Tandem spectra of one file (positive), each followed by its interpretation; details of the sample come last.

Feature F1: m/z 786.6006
(786.5995,1000)[precursor] (782.5665,377) (780.6815,70) (780.5482,80) (766.6691,212) (762.5938,96) (724.6234,64) (721.6221,24) (701.5427,29)[C40H78O7P+ (loss of C4H7NO)] (184.0729,292)[C5H15NO4P+]
Best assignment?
Level 3: PC 36:2 | C44H84NO8P | [M+H]+. tR 548 s.

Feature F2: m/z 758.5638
(758.5696,1000)[precursor] (532.4413,16) (515.4113,38) (436.3442,26)[C26H46NO4+] (413.2636,169)[C19H42O7P+] (391.2799,21) (383.3293,210)[C27H43O+] (329.2153,22) (184.0728,299)[C5H15NO4P+] (143.0166,14)
What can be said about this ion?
Level 3: PC 34:2 | C42H80NO8P | [M+H]+. tR 577 s.

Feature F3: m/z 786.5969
(786.5997,1000)[precursor] (784.5796,455) (769.6299,511) (758.5673,450)[C42H81NO8P+ (loss of C2H4)] (383.3273,23) (184.0728,337)[C5H15NO4P+]
Annotation?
Lipid: PC 36:2 (C44H84NO8P, [M+H]+). Only the total of carbons and double bonds is known. tR 578 s.

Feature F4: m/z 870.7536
(870.7460,1000)[precursor] (863.6884,55) (853.7216,562)[C55H97O6+ (loss of NH3)] (835.7136,60)[C55H95O5+ (loss of H2O + NH3)] (601.5137,55) (599.4982,639)[C39H67O4+] (597.4850,205)[C39H65O4+] (575.4992,289)[C37H67O4+] (573.4828,762)[C37H65O4+] (571.4694,172)[C37H63O4+]
What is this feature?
Level 3: TG 52:5 | C55H96O6 | [M+NH4]+. Sum composition; the individual chains are not resolved. tR 601 s.

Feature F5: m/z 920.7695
(920.7621,1000)[precursor] (903.7393,166)[C59H99O6+ (loss of NH3)] (888.7664,45) (625.5153,43)[C41H69O4+] (623.5009,202)[C41H67O4+] (621.4844,38)[C41H65O4+] (601.5155,89)[C39H69O4+] (599.5004,391)[C39H67O4+] (577.5166,35)[C37H69O4+] (337.2728,34)[C21H37O3+]
Which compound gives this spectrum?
Lipid: TG 56:8 (C59H98O6, [M+NH4]+). tR 601 s.

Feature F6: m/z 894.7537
(894.7490,1000)[precursor] (891.6810,71) (877.7250,71)[C57H97O6+ (loss of NH3)] (875.7069,144) (621.4857,47)[C41H65O4+] (599.5016,38)[C39H67O4+] (597.4855,49)[C39H65O4+] (575.5026,85)[C37H67O4+] (573.4868,89)[C37H65O4+] (549.4868,121)[C35H65O4+]
Identity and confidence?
Level 3: TG 54:7 | C57H96O6 | [M+NH4]+. tR 603 s.

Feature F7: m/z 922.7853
(922.7797,1000)[precursor] (913.7941,73) (905.7563,129)[C59H101O6+ (loss of NH3)] (649.5172,86)[C43H69O4+] (625.5175,113)[C41H69O4+] (623.5022,94)[C41H67O4+] (603.5325,53)[C39H71O4+] (601.5177,236)[C39H69O4+] (577.5174,85)[C37H69O4+] (575.5023,183)[C37H67O4+]
Identity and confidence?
triacylglycerol; TG 56:7; C59H100O6; [M+NH4]+. tR 616 s.

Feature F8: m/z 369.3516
(369.3509,1000)[precursor] (259.2414,44)[C19H31+] (243.2102,55)[C18H27+] (215.1791,54)[C16H23+] (175.1479,74)[C13H19+] (161.1325,168)[C12H17+] (149.1322,58)[C11H17+] (147.1167,153)[C11H15+] (135.1167,85)[C10H15+] (133.1009,43)[C10H13+]
Which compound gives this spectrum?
Ion formula C27H45+; adduct and structure open. Likely class: Steroids and steroid derivatives. tR 658 s.

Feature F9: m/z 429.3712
(429.3719,1000)[precursor] (415.3554,253)[C28H47O2+ (loss of CH2)] (219.1376,29)[C14H19O2+] (205.1218,61)[C13H17O2+] (191.1058,68)[C12H15O2+] (177.0906,68)[C11H13O2+] (165.0903,258)[C10H13O2+] (163.1108,52)[C11H15O+] (151.0746,80)[C9H11O2+] (149.0960,29)[C10H13O+]
Annotation?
Ion formula C29H49O2+; adduct and structure open. Likely class: Prenol lipids. tR 674 s.
Candidates for C29H48O2 [M+H]+, with the chance of each: Cc1c(C)c2c(c(C)c1O)C=CC(C)(CCCC(C)CCCC(C)CCCC(C)C)O2 30%; C=C(C)C(CCC(C)CCCC(C)C)CCC1(C)CCc2c(C)c(O)c(C)c(C)c2O1 3%; other 67%

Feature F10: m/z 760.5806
(760.5809,559)[precursor] (758.5663,1000) (670.6461,60) (515.4109,73) (478.3893,175)[C29H52NO4+] (431.3787,197) (383.3313,60)[C27H43O+] (369.3507,673)[C27H45+] (184.0728,567)[C5H15NO4P+]
Best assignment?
Fragments are those of a phosphatidylcholine. Mass fits PC 34:1, C42H82NO8P, as [M+H]+. Sum composition; the individual chains are not resolved. tR 683 s.

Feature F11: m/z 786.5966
(786.5977,1000)[precursor] (602.5109,29) (492.4037,113)[C30H54NO4+] (475.2928,17) (445.3681,64)[C29H49O3+] (413.2661,87) (363.1712,14) (184.0725,323)[C5H15NO4P+]
What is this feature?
Fragments are those of a phosphatidylcholine. Mass fits PC 36:2, C44H84NO8P, as [M+H]+. Sum composition; the individual chains are not resolved. tR 692 s.

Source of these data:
Run details: run type: pooled QC
Dataset: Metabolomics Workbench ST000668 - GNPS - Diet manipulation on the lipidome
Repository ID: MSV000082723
